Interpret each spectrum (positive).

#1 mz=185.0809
    97.0651 999 C6H9O+ (loss of C3H4O3)
    85.0285 951 C4H5O2+
    185.0804 894 C9H13O4+ precursor
    84.9598 485
    117.9799 447
    125.0597 425 C7H9O2+ (loss of C2H4O2)
    99.0443 365 C5H7O2+ (loss of C4H6O2)
    111.0806 293 C7H11O+ (loss of C2H2O3)
    115.0755 293 C6H11O2+ (loss of C3H2O2)
    167.0701 278 C9H11O3+ (loss of H2O)
-> The ion is C9H13O4+. It comes off at 3.0 min.

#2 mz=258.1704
    258.1700 999 C13H24NO4+ precursor
    58.0653 588 C3H8N+
    123.1169 230 C9H15+
    81.0700 44 C6H9+
    140.1432 42 C9H18N+
    84.0809 37 C5H10N+
-> C13H24NO4+; most likely C13H23NO4 as [M+H]+. No structure assigned. It comes off at 2.6 min.
Structure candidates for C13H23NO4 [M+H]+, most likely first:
- 0.39 4-oxo-4-(2,2,6,6-tetramethylpiperidin-4-yl)oxybutanoic acid, CC1(C)CC(OC(=O)CCC(=O)O)CC(C)(C)N1
- 0.07 COC(=O)CC(=O)OC1CC(C)(C)NC(C)(C)C1
- 0.54 something else

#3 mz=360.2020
    102.0917 999 C5H12NO+
    360.2018 615 C17H30NO7+ precursor
    123.1168 227 C9H15+
    62.0602 49 C2H8NO+
    81.0700 42 C6H9+
    128.1070 30
    84.0810 24
    184.1692 24
-> C17H30NO7+; most likely C17H29NO7 as [M+H]+. No structure assigned. It comes off at 2.8 min.
Structure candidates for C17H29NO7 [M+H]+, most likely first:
- 0.13 CC1(C)CC(OC(=O)CC(CC(=O)O)C(=O)O)CC(C)(C)N1CCO (in silico)
- 0.87 something else

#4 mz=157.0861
    97.0650 999 C6H9O+ (loss of C2H4O2)
    157.0859 574 C8H13O3+ precursor
    99.0443 502 C5H7O2+ (loss of C3H6O)
    139.0752 487 C8H11O2+ (loss of H2O)
    85.0285 389 C4H5O2+ (loss of C4H8O)
    71.0491 220 C4H7O+ (loss of C4H6O2)
    111.0806 133 C7H11O+ (loss of CH2O2)
    79.0543 54 C6H7+ (loss of C2H6O3)
    93.0701 46 C7H9+ (loss of CH2O2 + H2O)
    69.0699 28
-> The ion is C8H13O3+. It comes off at 3.0 min.

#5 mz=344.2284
    89.0598 999 C4H9O2+ (piece *CCOCCO)
    133.0857 619
    327.2011 389 C14H31O8+ (loss of NH3)
    177.1118 165 C8H17O4+ (piece *CCOCCOCCOCCO)
    87.0442 30
    283.1749 29
    239.1487 27
    221.1382 25
-> Best structure, with high confidence: heptaethylene glycol, OCCOCCOCCOCCOCCOCCOCCO (C14H30O8, [M+NH4]+). It comes off at 3.0 min.
Structure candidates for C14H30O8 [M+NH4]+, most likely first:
- 0.96 heptaethylene glycol, OCCOCCOCCOCCOCCOCCOCCO
- 0.04 something else

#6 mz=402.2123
    202.1070 999 C9H16NO4+
    402.2109 627 C19H32NO8+ precursor
    123.1170 296 C9H15+
    130.1590 195 C8H20N+
    145.0495 137 C6H9O4+
    102.0915 84 C5H12NO+
    87.0442 75 C4H7O2+
    162.0761 67 C6H12NO4+
    89.0596 67 C4H9O2+
    101.0600 65 C5H9O2+
-> C19H32NO8+; most likely C19H31NO8 as [M+H]+. No structure assigned. Class: Carboxylic acids and derivatives. It comes off at 2.9 min.
Structure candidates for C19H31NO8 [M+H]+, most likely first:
- 0.22 CC1(C)CC(OC(=O)CCC(=O)O)CC(C)(C)N1CCOC(=O)CCC(=O)O (in silico)
- 0.78 something else

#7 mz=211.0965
    87.0442 999 C4H7O2+
    88.0475 896
    211.0962 722 C11H15O4+ precursor
    128.9508 566
    193.0857 437 C11H13O3+ (loss of H2O)
    146.9613 418
    151.0754 166 C9H11O2+ (loss of C2H4O2)
    151.1118 151
    165.0912 143 C10H13O2+ (loss of CH2O2)
    123.0804 124 C8H11O+ (loss of C3H4O3)
-> C11H15O4+; most likely C11H14O4 as [M+H]+. No structure assigned. It comes off at 2.9 min.

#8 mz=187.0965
    101.0600 999 C5H9O2+ (loss of C4H6O2)
    87.0442 965 C4H7O2+
    169.0859 439 C9H13O3+ (loss of H2O)
    125.0597 436 C7H9O2+ (loss of C2H6O2)
    119.9754 251
    127.0754 199 C7H11O2+ (loss of C2H4O2)
    97.0651 186 C6H9O+ (loss of C3H6O3)
    59.0494 138 C3H7O+
    109.0649 129 C7H9O+ (loss of C2H6O3)
    95.0858 116 C7H11+ (loss of C2H4O4)
-> The ion is C9H15O4+. It comes off at 2.8 min.

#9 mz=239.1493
    89.0598 999 C4H9O2+
    133.0857 380
    239.1487 109 C10H23O6+ precursor
    177.1118 42 C8H17O4+ (loss of C2H6O2)
    151.0964 30
    195.1223 22
-> The ion is C10H23O6+. May be an in-source fragment. It comes off at 2.7 min.

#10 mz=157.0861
    97.0651 999 C6H9O+ (loss of C2H4O2)
    87.0442 523 C4H7O2+ (loss of C4H6O)
    111.0807 484 C7H11O+ (loss of CH2O2)
    157.0860 382 C8H13O3+ precursor
    99.0443 233 C5H7O2+ (loss of C3H6O)
    139.0754 149 C8H11O2+ (loss of H2O)
    93.0702 145 C7H9+ (loss of CH2O2 + H2O)
    115.9642 128
    95.0858 123 C7H11+ (loss of CH2O3)
    83.0856 118 C6H11+ (loss of C2H2O3)
-> The ion is C8H13O3+. It comes off at 2.6 min.

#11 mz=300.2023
    89.0598 999 C4H9O2+ (piece *CCOCCO)
    133.0858 530
    283.1749 480 C12H27O7+ (loss of NH3)
    177.1119 159
    195.1223 32
    239.1488 29
-> Best structure, with high confidence: Hexaethylene glycol, OCCOCCOCCOCCOCCOCCO (C12H26O7, [M+NH4]+). It comes off at 2.9 min.
Structure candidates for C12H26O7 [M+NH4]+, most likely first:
- 0.95 Hexaethylene glycol, OCCOCCOCCOCCOCCOCCO
- 0.05 something else

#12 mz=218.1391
    183.1015 999 C10H15O3+ (loss of H2O + NH3)
    123.0806 980 C8H11O+ (loss of C2H9NO3)
    95.0857 225 C7H11+
    127.0754 147 C7H11O2+ (loss of C3H9NO2)
    201.1120 134 C10H17O4+ (loss of NH3)
    103.0393 133 C4H7O3+
    165.0910 116 C10H13O2+ (loss of 2 H2O + NH3)
    119.0857 105 C9H11+ (loss of CH9NO4)
    176.9719 93
    99.0806 82 C6H11O+
-> C10H20NO4+; most likely C10H16O4 as [M+NH4]+. No structure assigned. It comes off at 3.0 min.

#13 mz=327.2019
    89.0598 999 C4H9O2+
    133.0858 546
    327.2015 120 C14H31O8+ precursor
    177.1120 117 C8H17O4+
    87.0442 25
    239.1489 21
-> The ion is C14H31O8+. It comes off at 3.0 min.

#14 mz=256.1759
    89.0598 999 C4H9O2+ (piece *CCOCCO)
    239.1488 726 C10H23O6+ (loss of NH3)
    133.0858 568
    177.1119 92 C8H17O4+ (piece *CCOCCOCCOCCO)
    151.0964 51 C6H15O4+ (piece *OCCOCCOCCO)
    195.1223 37
    211.0963 29
    107.0704 21
-> Best structure, with high confidence: pentaethylene glycol, OCCOCCOCCOCCOCCO (C10H22O6, [M+NH4]+). It comes off at 2.7 min.
Structure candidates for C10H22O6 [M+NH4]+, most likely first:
- 0.91 pentaethylene glycol, OCCOCCOCCOCCOCCO
- 0.09 something else

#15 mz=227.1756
    100.1123 999 C6H14N+
    227.1755 621 C12H23N2O2+ precursor
    209.1648 276 C12H21N2O+ (loss of H2O)
    114.0915 147 C6H12NO+
    125.0597 69 C7H9O2+
    169.0493 67
    167.0702 66
    129.0547 40
    83.0856 38
    55.0545 35
-> The ion is C12H23N2O2+. It comes off at 3.0 min.

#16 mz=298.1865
    87.0442 999 C4H7O2+
    253.1282 619 C10H21O7+ (loss of C2H7N)
    103.0393 330 C4H7O3+
    89.0599 260 C4H9O2+
    207.1228 251 C9H19O5+ (loss of C3H9NO2)
    133.0858 243
    175.0964 218
    131.0703 185 C6H11O3+
    235.1173 144 C10H19O6+ (loss of C2H9NO)
    121.0860 124 C5H13O3+
-> C12H28NO7+; most likely C12H24O7 as [M+NH4]+. No structure assigned. Class: Carboxylic acids and derivatives. It comes off at 2.8 min.
Structure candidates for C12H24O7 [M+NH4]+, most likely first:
- 0.48 CCOC(=O)COCCOCCOCCOCCO
- 0.52 something else

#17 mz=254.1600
    87.0442 999 C4H7O2+
    209.1019 908 C8H17O6+ (loss of C2H7N)
    163.0964 537 C7H15O4+ (loss of C3H9NO2)
    103.0393 207 C4H7O3+
    191.0911 184 C8H15O5+ (loss of C2H9NO)
    254.1619 152 C10H24NO6+ precursor
    89.0599 133 C4H9O2+
    131.0701 127 C6H11O3+
    219.1230 116 C10H19O5+ (loss of H2O + NH3)
    59.0492 90 C3H7O+
-> C10H24NO6+; most likely C10H20O6 as [M+NH4]+. No structure assigned. It comes off at 2.6 min.

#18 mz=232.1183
    197.0806 999 C10H13O4+ (loss of H2O + NH3)
    151.0753 802 C9H11O2+ (loss of CH7NO3)
    109.0650 168 C7H9O+
    105.9633 93
    167.9631 69
    179.0704 63 C10H11O3+ (loss of 2 H2O + NH3)
    149.9525 56
    232.1144 51
    137.0594 48 C8H9O2+ (loss of C2H9NO3)
    155.0705 41 C8H11O3+ (loss of C2H7NO2)
-> C10H18NO5+; most likely C10H14O5 as [M+NH4]+. No structure assigned. It comes off at 2.8 min.

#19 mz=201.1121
    123.0805 999 C8H11O+ (loss of C2H6O3)
    95.0857 376 C7H11+
    183.1014 185 C10H15O3+ (loss of H2O)
    119.0857 119 C9H11+ (loss of CH6O4)
    103.0393 105 C4H7O3+ (loss of C6H10O)
    137.0959 91 C9H13O+ (loss of CH2O2 + H2O)
    165.0909 83 C10H13O2+ (loss of 2 H2O)
    114.0551 52
    121.1013 44 C9H13+ (loss of CH4O4)
    99.0807 39
-> The ion is C10H17O4+. It comes off at 3.0 min.

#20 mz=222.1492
    178.1224 999 C11H16NO+ (loss of C2H4O)
    58.0653 966 C3H8N+
    222.1476 912 C13H20NO2+ precursor
    119.0493 900 C8H7O+
    163.0753 893 C10H11O2+ (loss of C3H9N)
    163.0389 371
    135.0440 244 C8H7O2+ (loss of C5H13N)
    91.0544 232 C7H7+
    145.0648 111 C10H9O+ (loss of C3H11NO)
    59.0731 100
-> The ion is C13H20NO2+. It comes off at 2.7 min.

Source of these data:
Species named by the depositors: Cyanobacteria
Acquired on: Q Exactive
Preparation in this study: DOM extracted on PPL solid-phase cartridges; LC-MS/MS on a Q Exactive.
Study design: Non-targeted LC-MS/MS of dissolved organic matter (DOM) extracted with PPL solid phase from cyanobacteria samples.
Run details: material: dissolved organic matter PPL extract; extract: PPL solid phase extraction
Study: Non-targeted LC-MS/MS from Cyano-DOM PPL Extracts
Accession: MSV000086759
